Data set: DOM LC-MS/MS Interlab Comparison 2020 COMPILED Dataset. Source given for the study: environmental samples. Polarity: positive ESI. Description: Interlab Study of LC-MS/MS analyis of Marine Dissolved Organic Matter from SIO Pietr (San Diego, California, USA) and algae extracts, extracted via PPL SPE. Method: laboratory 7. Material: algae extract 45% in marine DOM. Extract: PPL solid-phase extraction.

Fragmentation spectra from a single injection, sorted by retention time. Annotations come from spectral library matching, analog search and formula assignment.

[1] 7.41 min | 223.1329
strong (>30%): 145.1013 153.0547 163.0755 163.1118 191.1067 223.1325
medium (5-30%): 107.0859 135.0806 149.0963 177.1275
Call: Composition C13H19O3+; not identified further.
Fragment ions: 223.1325 precursor; 191.1067 C12H15O2+ (loss of CH4O); 177.1275 C12H17O+ (loss of CH2O2); 163.1118 C11H15O+ (loss of C2H4O2); 163.0755 C10H11O2+ (loss of C3H8O); 153.0547 C8H9O3+ (loss of C5H10); 149.0963 C10H13O+ (loss of C3H6O2); 145.1013 C11H13+ (loss of C2H6O3); 135.0806 C9H11O+ (loss of C4H8O2); 107.0859 C8H11+

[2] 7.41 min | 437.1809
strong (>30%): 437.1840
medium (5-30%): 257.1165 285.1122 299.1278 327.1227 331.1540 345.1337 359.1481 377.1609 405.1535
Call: Composition C22H29O9+; not identified further.
Fragment ions: 437.1840 precursor; 377.1609 C20H25O7+ (loss of C2H4O2); 345.1337 C19H21O6+ (loss of C3H8O3); 331.1540 C19H23O5+; 327.1227 C19H19O5+; 299.1278 C18H19O4+; 285.1122 C17H17O4+

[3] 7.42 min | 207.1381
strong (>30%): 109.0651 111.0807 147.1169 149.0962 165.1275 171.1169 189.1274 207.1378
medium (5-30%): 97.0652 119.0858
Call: Composition C13H19O2+; not identified further.
Fragment ions: 207.1378 precursor; 189.1274 C13H17O+ (loss of H2O); 171.1169 C13H15+ (loss of 2 H2O); 165.1275 C11H17O+ (loss of C2H2O); 149.0962 C10H13O+ (loss of C3H6O); 147.1169 C11H15+ (loss of C2H4O2); 119.0858 C9H11+ (loss of C4H8O2); 111.0807 C7H11O+ (loss of C6H8O); 109.0651 C7H9O+ (loss of C6H10O); 97.0652 C6H9O+

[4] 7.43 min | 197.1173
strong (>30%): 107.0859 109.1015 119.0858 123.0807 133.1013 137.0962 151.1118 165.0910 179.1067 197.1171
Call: Composition C11H17O3+; not identified further.
Fragment ions: 197.1171 precursor; 179.1067 C11H15O2+ (loss of H2O); 165.0910 C10H13O2+ (loss of CH4O); 151.1118 C10H15O+ (loss of CH2O2); 137.0962 C9H13O+ (loss of C2H4O2); 133.1013 C10H13+ (loss of CH2O2 + H2O); 123.0807 C8H11O+ (loss of C3H6O2); 119.0858 C9H11+ (loss of C2H6O3); 109.1015 C8H13+ (loss of C3H4O3); 107.0859 C8H11+ (loss of C3H6O3)

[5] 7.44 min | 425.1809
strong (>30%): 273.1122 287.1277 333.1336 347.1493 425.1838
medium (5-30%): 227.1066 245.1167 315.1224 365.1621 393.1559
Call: Composition C21H29O9+; not identified further.
Fragment ions: 425.1838 precursor; 393.1559 C20H25O8+ (loss of CH4O); 347.1493 C19H23O6+ (loss of C2H6O3); 333.1336 C18H21O6+ (loss of C3H8O3); 287.1277 C17H19O4+; 273.1122 C16H17O4+; 227.1066 C15H15O2+

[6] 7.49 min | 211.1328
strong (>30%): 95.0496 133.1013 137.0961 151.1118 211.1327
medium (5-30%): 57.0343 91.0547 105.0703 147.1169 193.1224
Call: Composition C12H19O3+; not identified further.
Fragment ions: 211.1327 precursor; 193.1224 C12H17O2+ (loss of H2O); 151.1118 C10H15O+ (loss of C2H4O2); 147.1169 C11H15+ (loss of CH2O2 + H2O); 137.0961 C9H13O+ (loss of C3H6O2); 133.1013 C10H13+ (loss of C2H6O3); 105.0703 C8H9+; 95.0496 C6H7O+; 91.0547 C7H7+; 57.0343 C3H5O+

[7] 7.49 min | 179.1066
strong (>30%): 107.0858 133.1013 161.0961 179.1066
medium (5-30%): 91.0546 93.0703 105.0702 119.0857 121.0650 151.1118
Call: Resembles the [M+H-2H2O]+ spectrum of Dihydrojasmonic Acid (CCCCCC1C(=O)CCC1CC(=O)O, m/z 177.1274); the precursor differs by +O -CH2. That gives C11H15O2+. The scaffold is a hypothesis. Co-elutes with 4, which gives this ion as a fragment: possibly formed in the source.
Fragment ions: 179.1066 precursor; 161.0961 C11H13O+ (loss of H2O); 151.1118 C10H15O+ (loss of CO); 133.1013 C10H13+ (loss of CH2O2); 121.0650 C8H9O+ (loss of C3H6O); 119.0857 C9H11+ (loss of C2H4O2); 107.0858 C8H11+ (loss of C3H4O2); 105.0702 C8H9+ (loss of C3H6O2); 93.0703 C7H9+ (loss of C4H6O2); 91.0546 C7H7+ (loss of C4H8O2)

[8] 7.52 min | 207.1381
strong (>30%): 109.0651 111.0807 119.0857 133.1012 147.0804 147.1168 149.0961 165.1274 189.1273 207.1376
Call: Composition C13H19O2+; not identified further.
Fragment ions: 207.1376 precursor; 189.1273 C13H17O+ (loss of H2O); 165.1274 C11H17O+ (loss of C2H2O); 149.0961 C10H13O+ (loss of C3H6O); 147.1168 C11H15+ (loss of C2H4O2); 147.0804 C10H11O+ (loss of C3H8O); 133.1012 C10H13+ (loss of C3H6O2); 119.0857 C9H11+ (loss of C4H8O2); 111.0807 C7H11O+ (loss of C6H8O); 109.0651 C7H9O+ (loss of C6H10O)

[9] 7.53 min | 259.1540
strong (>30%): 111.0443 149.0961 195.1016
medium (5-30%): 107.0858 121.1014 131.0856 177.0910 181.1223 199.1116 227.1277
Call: C13H23O5+; most likely C13H22O5 as [M+H]+. No structure assigned. Likely class: Fatty Acyls.
Fragment ions: 227.1277 C12H19O4+ (loss of CH4O); 195.1016 C11H15O3+ (loss of C2H8O2); 181.1223 C11H17O2+ (loss of C2H6O3); 177.0910 C11H13O2+ (loss of C2H10O3); 149.0961 C10H13O+; 131.0856 C10H11+; 121.1014 C9H13+; 111.0443 C6H7O2+; 107.0858 C8H11+
Possible structures for C13H22O5 [M+H]+ (probability): dimethyl 6-oxoundecanedioate, COC(=O)CCCCC(=O)CCCCC(=O)OC: 13%; not listed: 87%

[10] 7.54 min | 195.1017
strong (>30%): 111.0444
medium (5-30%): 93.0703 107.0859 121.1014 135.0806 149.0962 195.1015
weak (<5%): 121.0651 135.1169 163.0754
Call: Composition C11H15O3+; not identified further.
Fragment ions: 195.1015 precursor; 163.0754 C10H11O2+ (loss of CH4O); 149.0962 C10H13O+ (loss of CH2O2); 135.0806 C9H11O+ (loss of C2H4O2); 121.1014 C9H13+ (loss of C2H2O3); 111.0444 C6H7O2+ (loss of C5H8O); 107.0859 C8H11+ (loss of C3H4O3); 93.0703 C7H9+

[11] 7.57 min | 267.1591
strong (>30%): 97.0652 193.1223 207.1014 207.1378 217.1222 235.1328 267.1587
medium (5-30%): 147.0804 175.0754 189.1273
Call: Composition C15H23O4+; not identified further.
Fragment ions: 267.1587 precursor; 235.1328 C14H19O3+ (loss of CH4O); 217.1222 C14H17O2+ (loss of CH6O2); 207.1378 C13H19O2+ (loss of C2H4O2); 207.1014 C12H15O3+ (loss of C3H8O); 193.1223 C12H17O2+ (loss of C3H6O2); 189.1273 C13H17O+ (loss of C2H6O3); 147.0804 C10H11O+; 97.0652 C6H9O+

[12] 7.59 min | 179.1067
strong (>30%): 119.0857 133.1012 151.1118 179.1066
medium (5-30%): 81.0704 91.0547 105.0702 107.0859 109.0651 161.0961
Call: Composition C11H15O2+; not identified further.
Fragment ions: 179.1066 precursor; 161.0961 C11H13O+ (loss of H2O); 151.1118 C10H15O+ (loss of CO); 133.1012 C10H13+ (loss of CH2O2); 119.0857 C9H11+ (loss of C2H4O2); 109.0651 C7H9O+ (loss of C4H6O); 107.0859 C8H11+ (loss of C3H4O2); 105.0702 C8H9+ (loss of C3H6O2); 91.0547 C7H7+ (loss of C4H8O2); 81.0704 C6H9+ (loss of C5H6O2)

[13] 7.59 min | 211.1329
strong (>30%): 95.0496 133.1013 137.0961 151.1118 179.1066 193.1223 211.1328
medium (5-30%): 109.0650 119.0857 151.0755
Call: Composition C12H19O3+; not identified further.
Fragment ions: 211.1328 precursor; 193.1223 C12H17O2+ (loss of H2O); 179.1066 C11H15O2+ (loss of CH4O); 151.1118 C10H15O+ (loss of C2H4O2); 151.0755 C9H11O2+ (loss of C3H8O); 137.0961 C9H13O+ (loss of C3H6O2); 133.1013 C10H13+ (loss of C2H6O3); 119.0857 C9H11+ (loss of C3H8O3); 109.0650 C7H9O+; 95.0496 C6H7O+

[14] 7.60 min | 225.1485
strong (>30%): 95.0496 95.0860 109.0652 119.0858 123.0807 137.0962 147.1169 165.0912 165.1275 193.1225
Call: C13H21O3+; most likely C13H20O3 as [M+H]+. No structure assigned.
Fragment ions: 193.1225 C12H17O2+ (loss of CH4O); 165.1275 C11H17O+ (loss of C2H4O2); 165.0912 C10H13O2+ (loss of C3H8O); 147.1169 C11H15+ (loss of C2H6O3); 137.0962 C9H13O+ (loss of C4H8O2); 123.0807 C8H11O+; 119.0858 C9H11+; 109.0652 C7H9O+; 95.0860 C7H11+; 95.0496 C6H7O+

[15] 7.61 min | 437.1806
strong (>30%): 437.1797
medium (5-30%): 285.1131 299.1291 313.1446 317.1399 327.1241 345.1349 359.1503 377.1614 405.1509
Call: Composition C22H29O9+; not identified further.
Fragment ions: 437.1797 precursor; 377.1614 C20H25O7+ (loss of C2H4O2); 359.1503 C20H23O6+ (loss of C2H6O3); 345.1349 C19H21O6+ (loss of C3H8O3); 327.1241 C19H19O5+; 317.1399 C18H21O5+; 313.1446 C19H21O4+; 299.1291 C18H19O4+; 285.1131 C17H17O4+

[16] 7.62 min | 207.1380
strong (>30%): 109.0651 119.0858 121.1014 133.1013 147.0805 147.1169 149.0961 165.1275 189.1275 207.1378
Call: Composition C13H19O2+; not identified further.
Fragment ions: 207.1378 precursor; 189.1275 C13H17O+ (loss of H2O); 165.1275 C11H17O+ (loss of C2H2O); 149.0961 C10H13O+ (loss of C3H6O); 147.1169 C11H15+ (loss of C2H4O2); 147.0805 C10H11O+ (loss of C3H8O); 133.1013 C10H13+ (loss of C3H6O2); 121.1014 C9H13+ (loss of C4H6O2); 119.0858 C9H11+ (loss of C4H8O2); 109.0651 C7H9O+ (loss of C6H10O)

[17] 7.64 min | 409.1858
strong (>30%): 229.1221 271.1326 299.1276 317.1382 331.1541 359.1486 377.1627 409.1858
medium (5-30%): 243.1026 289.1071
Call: C21H29O8+; most likely C21H28O8 as [M+H]+. No structure assigned.
Fragment ions: 409.1858 precursor; 331.1541 C19H23O5+ (loss of C2H6O3); 317.1382 C18H21O5+ (loss of C3H8O3); 289.1071 C16H17O5+; 271.1326 C17H19O3+; 243.1026 C15H15O3+; 229.1221 C15H17O2+

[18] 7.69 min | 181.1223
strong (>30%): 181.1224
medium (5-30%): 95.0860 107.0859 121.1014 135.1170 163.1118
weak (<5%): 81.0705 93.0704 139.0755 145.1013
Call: Putatively Dihydroactinidiolide (C11H16O2, [M+H]+): CC1(C)CCCC2(C)OC(=O)C=C12.
Fragment ions: 181.1224 precursor; 163.1118 C11H15O+ (loss of H2O); 145.1013 C11H13+ (loss of 2 H2O); 139.0755 C8H11O2+ (loss of C3H6); 135.1170 C10H15+ (loss of CH2O2); 121.1014 C9H13+ (loss of C2H4O2); 107.0859 C8H11+ (loss of C3H6O2); 95.0860 C7H11+ (loss of C4H6O2); 93.0704 C7H9+ (loss of C4H8O2); 81.0705 C6H9+

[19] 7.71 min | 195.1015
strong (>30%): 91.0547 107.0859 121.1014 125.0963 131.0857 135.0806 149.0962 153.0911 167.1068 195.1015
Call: Composition C11H15O3+; not identified further.
Fragment ions: 195.1015 precursor; 167.1068 C10H15O2+ (loss of CO); 153.0911 C9H13O2+ (loss of C2H2O); 149.0962 C10H13O+ (loss of CH2O2); 135.0806 C9H11O+ (loss of C2H4O2); 131.0857 C10H11+ (loss of CH2O2 + H2O); 125.0963 C8H13O+ (loss of C3H2O2); 121.1014 C9H13+ (loss of C2H2O3); 107.0859 C8H11+ (loss of C3H4O3); 91.0547 C7H7+

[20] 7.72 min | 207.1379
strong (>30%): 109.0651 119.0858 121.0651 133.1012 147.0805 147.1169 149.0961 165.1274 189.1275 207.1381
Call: Composition C13H19O2+; not identified further.
Fragment ions: 207.1381 precursor; 189.1275 C13H17O+ (loss of H2O); 165.1274 C11H17O+ (loss of C2H2O); 149.0961 C10H13O+ (loss of C3H6O); 147.1169 C11H15+ (loss of C2H4O2); 147.0805 C10H11O+ (loss of C3H8O); 133.1012 C10H13+ (loss of C3H6O2); 121.0651 C8H9O+ (loss of C5H10O); 119.0858 C9H11+ (loss of C4H8O2); 109.0651 C7H9O+ (loss of C6H10O)

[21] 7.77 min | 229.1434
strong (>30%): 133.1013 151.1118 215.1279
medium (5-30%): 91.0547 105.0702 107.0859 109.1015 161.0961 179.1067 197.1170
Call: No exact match. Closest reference: 10-Methoxy-10-oxodecanoic acid, COC(=O)CCCCCCCCC(=O)O ([M+H]+ 217.1434), shifted by +12.0000 (+C). Ion C12H21O4+, neutral C12H20O4. The link is tentative.
Fragment ions: 215.1279 C11H19O4+ (loss of CH2); 197.1170 C11H17O3+ (loss of CH4O); 179.1067 C11H15O2+ (loss of CH6O2); 161.0961 C11H13O+ (loss of CH8O3); 151.1118 C10H15O+ (loss of C2H6O3); 133.1013 C10H13+ (loss of C2H8O4); 109.1015 C8H13+; 107.0859 C8H11+; 105.0702 C8H9+; 91.0547 C7H7+

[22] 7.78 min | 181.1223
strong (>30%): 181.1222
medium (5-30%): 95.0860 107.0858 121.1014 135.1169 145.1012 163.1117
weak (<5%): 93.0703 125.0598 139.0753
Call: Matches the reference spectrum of Dihydroactinidiolide. Formula C11H16O2, ion [M+H]+, structure CC1(C)CCCC2(C)OC(=O)C=C12. (Benzofurans).
Fragment ions: 181.1222 precursor; 163.1117 C11H15O+ (loss of H2O); 145.1012 C11H13+ (loss of 2 H2O); 139.0753 C8H11O2+ (loss of C3H6); 135.1169 C10H15+ (loss of CH2O2); 125.0598 C7H9O2+ (loss of C4H8); 121.1014 C9H13+ (loss of C2H4O2); 107.0858 C8H11+ (loss of C3H6O2); 95.0860 C7H11+ (loss of C4H6O2); 93.0703 C7H9+ (loss of C4H8O2)

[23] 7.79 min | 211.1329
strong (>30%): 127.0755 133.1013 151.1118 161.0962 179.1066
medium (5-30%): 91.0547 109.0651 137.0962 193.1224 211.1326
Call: Composition C12H19O3+; not identified further.
Fragment ions: 211.1326 precursor; 193.1224 C12H17O2+ (loss of H2O); 179.1066 C11H15O2+ (loss of CH4O); 161.0962 C11H13O+ (loss of CH6O2); 151.1118 C10H15O+ (loss of C2H4O2); 137.0962 C9H13O+ (loss of C3H6O2); 133.1013 C10H13+ (loss of C2H6O3); 127.0755 C7H11O2+ (loss of C5H8O); 109.0651 C7H9O+; 91.0547 C7H7+

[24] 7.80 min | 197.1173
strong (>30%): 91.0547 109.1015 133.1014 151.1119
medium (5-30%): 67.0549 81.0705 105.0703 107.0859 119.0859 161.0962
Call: Composition C11H17O3+; not identified further.
Fragment ions: 161.0962 C11H13O+ (loss of 2 H2O); 151.1119 C10H15O+ (loss of CH2O2); 133.1014 C10H13+ (loss of CH2O2 + H2O); 119.0859 C9H11+ (loss of C2H6O3); 109.1015 C8H13+ (loss of C3H4O3); 107.0859 C8H11+ (loss of C3H6O3); 105.0703 C8H9+ (loss of C3H8O3); 91.0547 C7H7+; 81.0705 C6H9+; 67.0549 C5H7+
Possible structures for C11H16O3 [M+H]+ (probability): Loliolide, CC1(C)CC(O)CC2(C)OC(=O)C=C12: 14%; 1-oxacyclododec-9-ene-2,12-dione, O=C1CC=CCCCCCCC(=O)O1: 4%; not listed: 82%

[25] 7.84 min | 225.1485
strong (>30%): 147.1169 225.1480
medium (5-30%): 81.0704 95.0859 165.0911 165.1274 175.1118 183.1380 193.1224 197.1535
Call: Composition C13H21O3+; not identified further.
Fragment ions: 225.1480 precursor; 197.1535 C12H21O2+ (loss of CO); 193.1224 C12H17O2+ (loss of CH4O); 183.1380 C11H19O2+ (loss of C2H2O); 175.1118 C12H15O+ (loss of CH6O2); 165.1274 C11H17O+ (loss of C2H4O2); 165.0911 C10H13O2+ (loss of C3H8O); 147.1169 C11H15+ (loss of C2H6O3); 95.0859 C7H11+; 81.0704 C6H9+

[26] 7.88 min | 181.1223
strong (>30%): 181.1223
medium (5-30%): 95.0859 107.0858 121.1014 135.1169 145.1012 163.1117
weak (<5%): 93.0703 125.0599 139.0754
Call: Dihydroactinidiolide, C11H16O2, [M+H]+, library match (level 2). SMILES C1CC(C)(C)C2=CC(=O)OC2(C)C1. Belongs to Benzofurans.
Fragment ions: 181.1223 precursor; 163.1117 C11H15O+ (loss of H2O); 145.1012 C11H13+ (loss of 2 H2O); 139.0754 C8H11O2+ (loss of C3H6); 135.1169 C10H15+ (loss of CH2O2); 125.0599 C7H9O2+ (loss of C4H8); 121.1014 C9H13+ (loss of C2H4O2); 107.0858 C8H11+ (loss of C3H6O2); 95.0859 C7H11+ (loss of C4H6O2); 93.0703 C7H9+ (loss of C4H8O2)

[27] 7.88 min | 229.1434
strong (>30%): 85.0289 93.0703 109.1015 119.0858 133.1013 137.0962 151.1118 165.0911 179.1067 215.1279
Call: Composition C12H21O4+; not identified further.
Fragment ions: 215.1279 C11H19O4+ (loss of CH2); 179.1067 C11H15O2+ (loss of CH6O2); 165.0911 C10H13O2+ (loss of C2H8O2); 151.1118 C10H15O+ (loss of C2H6O3); 137.0962 C9H13O+ (loss of C3H8O3); 133.1013 C10H13+ (loss of C2H8O4); 119.0858 C9H11+; 109.1015 C8H13+; 93.0703 C7H9+; 85.0289 C4H5O2+

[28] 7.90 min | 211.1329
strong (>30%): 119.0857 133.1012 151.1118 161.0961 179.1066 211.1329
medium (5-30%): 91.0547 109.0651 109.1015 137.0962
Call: Composition C12H19O3+; not identified further.
Fragment ions: 211.1329 precursor; 179.1066 C11H15O2+ (loss of CH4O); 161.0961 C11H13O+ (loss of CH6O2); 151.1118 C10H15O+ (loss of C2H4O2); 137.0962 C9H13O+ (loss of C3H6O2); 133.1012 C10H13+ (loss of C2H6O3); 119.0857 C9H11+ (loss of C3H8O3); 109.1015 C8H13+; 109.0651 C7H9O+; 91.0547 C7H7+

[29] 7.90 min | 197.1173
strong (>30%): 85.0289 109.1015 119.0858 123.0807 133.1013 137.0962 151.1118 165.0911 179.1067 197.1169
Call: Composition C11H17O3+; not identified further.
Fragment ions: 197.1169 precursor; 179.1067 C11H15O2+ (loss of H2O); 165.0911 C10H13O2+ (loss of CH4O); 151.1118 C10H15O+ (loss of CH2O2); 137.0962 C9H13O+ (loss of C2H4O2); 133.1013 C10H13+ (loss of CH2O2 + H2O); 123.0807 C8H11O+ (loss of C3H6O2); 119.0858 C9H11+ (loss of C2H6O3); 109.1015 C8H13+ (loss of C3H4O3); 85.0289 C4H5O2+

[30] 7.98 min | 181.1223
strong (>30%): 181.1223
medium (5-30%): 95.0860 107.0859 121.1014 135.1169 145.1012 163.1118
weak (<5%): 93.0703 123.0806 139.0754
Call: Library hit: Dihydroactinidiolide; C11H16O2; [M+H]+; CC1(C)CCCC2(C)OC(=O)C=C12. Compound class: Organoheterocyclic compounds > Benzofurans.
Fragment ions: 181.1223 precursor; 163.1118 C11H15O+ (loss of H2O); 145.1012 C11H13+ (loss of 2 H2O); 139.0754 C8H11O2+ (loss of C3H6); 135.1169 C10H15+ (loss of CH2O2); 123.0806 C8H11O+ (loss of C3H6O); 121.1014 C9H13+ (loss of C2H4O2); 107.0859 C8H11+ (loss of C3H6O2); 95.0860 C7H11+ (loss of C4H6O2); 93.0703 C7H9+ (loss of C4H8O2)

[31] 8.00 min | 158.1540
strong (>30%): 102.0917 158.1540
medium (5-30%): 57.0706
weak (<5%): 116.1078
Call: C9H20NO+; most likely C9H19NO as [M+H]+. No structure assigned.
Fragment ions: 158.1540 precursor; 102.0917 C5H12NO+ (loss of C4H8); 57.0706 C4H9+

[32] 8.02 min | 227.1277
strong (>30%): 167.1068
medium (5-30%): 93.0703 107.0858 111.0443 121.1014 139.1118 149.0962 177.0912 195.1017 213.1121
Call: Composition C12H19O4+; not identified further.
Fragment ions: 213.1121 C11H17O4+ (loss of CH2); 195.1017 C11H15O3+ (loss of CH4O); 177.0912 C11H13O2+ (loss of CH6O2); 167.1068 C10H15O2+ (loss of C2H4O2); 149.0962 C10H13O+ (loss of C2H6O3); 139.1118 C9H15O+ (loss of C3H4O3); 121.1014 C9H13+; 111.0443 C6H7O2+; 107.0858 C8H11+; 93.0703 C7H9+

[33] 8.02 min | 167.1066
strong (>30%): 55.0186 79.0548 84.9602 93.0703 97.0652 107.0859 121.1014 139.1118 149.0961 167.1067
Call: Composition C10H15O2+; not identified further.
Fragment ions: 167.1067 precursor; 149.0961 C10H13O+ (loss of H2O); 139.1118 C9H15O+ (loss of CO); 121.1014 C9H13+ (loss of CH2O2); 107.0859 C8H11+ (loss of C2H4O2); 97.0652 C6H9O+ (loss of C4H6O); 93.0703 C7H9+ (loss of C3H6O2); 79.0548 C6H7+ (loss of C4H8O2); 55.0186 C3H3O+

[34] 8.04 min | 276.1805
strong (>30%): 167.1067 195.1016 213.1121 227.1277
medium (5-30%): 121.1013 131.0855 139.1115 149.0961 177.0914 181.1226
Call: C13H26NO5+; most likely C13H22O5 as [M+NH4]+. No structure assigned.
Fragment ions: 227.1277 C12H19O4+ (loss of CH7NO); 213.1121 C11H17O4+ (loss of C2H9NO); 195.1016 C11H15O3+ (loss of C2H11NO2); 181.1226 C11H17O2+ (loss of C2H9NO3); 177.0914 C11H13O2+ (loss of C2H13NO3); 167.1067 C10H15O2+; 149.0961 C10H13O+; 139.1115 C9H15O+; 131.0855 C10H11+; 121.1013 C9H13+
Possible structures for C13H22O5 [M+NH4]+ (probability): dimethyl 4-oxoundecanedioate, COC(=O)CCCCCCC(=O)CCC(=O)OC: 43%; dimethyl 6-oxoundecanedioate, COC(=O)CCCCC(=O)CCCCC(=O)OC: 9%; dimethyl 5-oxoundecanedioate, COC(=O)CCCCCC(=O)CCCC(=O)OC: 6%; dimethyl 2-(4-oxobutyl)heptanedioate, COC(=O)CCCCC(CCCC=O)C(=O)OC: 6%; not listed: 36%

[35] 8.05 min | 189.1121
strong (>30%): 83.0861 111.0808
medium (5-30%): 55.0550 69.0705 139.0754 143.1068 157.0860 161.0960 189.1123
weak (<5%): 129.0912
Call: Composition C9H17O4+; not identified further.
Fragment ions: 189.1123 precursor; 157.0860 C8H13O3+ (loss of CH4O); 143.1068 C8H15O2+ (loss of CH2O2); 139.0754 C8H11O2+ (loss of CH6O2); 129.0912 C7H13O2+ (loss of C2H4O2); 111.0808 C7H11O+ (loss of C2H6O3); 83.0861 C6H11+; 69.0705 C5H9+; 55.0550 C4H7+

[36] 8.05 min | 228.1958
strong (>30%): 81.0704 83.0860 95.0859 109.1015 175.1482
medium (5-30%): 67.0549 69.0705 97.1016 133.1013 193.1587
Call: Composition C13H26NO2+; not identified further. Likely class: Fatty Acyls.
Fragment ions: 193.1587 C13H21O+ (loss of H2O + NH3); 175.1482 C13H19+ (loss of 2 H2O + NH3); 133.1013 C10H13+ (loss of C3H13NO2); 109.1015 C8H13+; 97.1016 C7H13+; 95.0859 C7H11+; 83.0860 C6H11+; 81.0704 C6H9+; 69.0705 C5H9+; 67.0549 C5H7+

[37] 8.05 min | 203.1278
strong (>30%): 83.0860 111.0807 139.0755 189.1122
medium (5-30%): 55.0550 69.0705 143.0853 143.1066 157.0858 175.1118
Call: C10H19O4+; most likely C10H18O4 as [M+H]+. No structure assigned. Likely class: Fatty Acyls.
Fragment ions: 189.1122 C9H17O4+ (loss of CH2); 157.0858 C8H13O3+ (loss of C2H6O); 143.1066 C8H15O2+ (loss of C2H4O2); 139.0755 C8H11O2+ (loss of C2H8O2); 111.0807 C7H11O+ (loss of C3H8O3); 83.0860 C6H11+; 69.0705 C5H9+; 55.0550 C4H7+
Possible structures for C10H18O4 [M+H]+ (probability): 8-ethoxy-8-oxooctanoic acid, CCOC(=O)CCCCCCC(=O)O: 18%; Dimethyl suberate, COC(=O)CCCCCCC(=O)OC: 13%; Sebacic acid, O=C(O)CCCCCCCCC(=O)O: 9%; COC(=O)CCCCCCCC(=O)O: 8%; not listed: 52%

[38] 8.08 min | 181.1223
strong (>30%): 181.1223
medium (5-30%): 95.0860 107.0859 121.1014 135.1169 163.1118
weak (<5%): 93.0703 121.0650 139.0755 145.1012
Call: [M+H]+ of Dihydroactinidiolide (C11H16O2); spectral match. CC1(C)CCCC2(C)OC(=O)C=C12 Stereochemistry is not determined. Compound class: Organoheterocyclic compounds > Benzofurans.
Fragment ions: 181.1223 precursor; 163.1118 C11H15O+ (loss of H2O); 145.1012 C11H13+ (loss of 2 H2O); 139.0755 C8H11O2+ (loss of C3H6); 135.1169 C10H15+ (loss of CH2O2); 121.1014 C9H13+ (loss of C2H4O2); 121.0650 C8H9O+ (loss of C3H8O); 107.0859 C8H11+ (loss of C3H6O2); 95.0860 C7H11+ (loss of C4H6O2); 93.0703 C7H9+ (loss of C4H8O2)
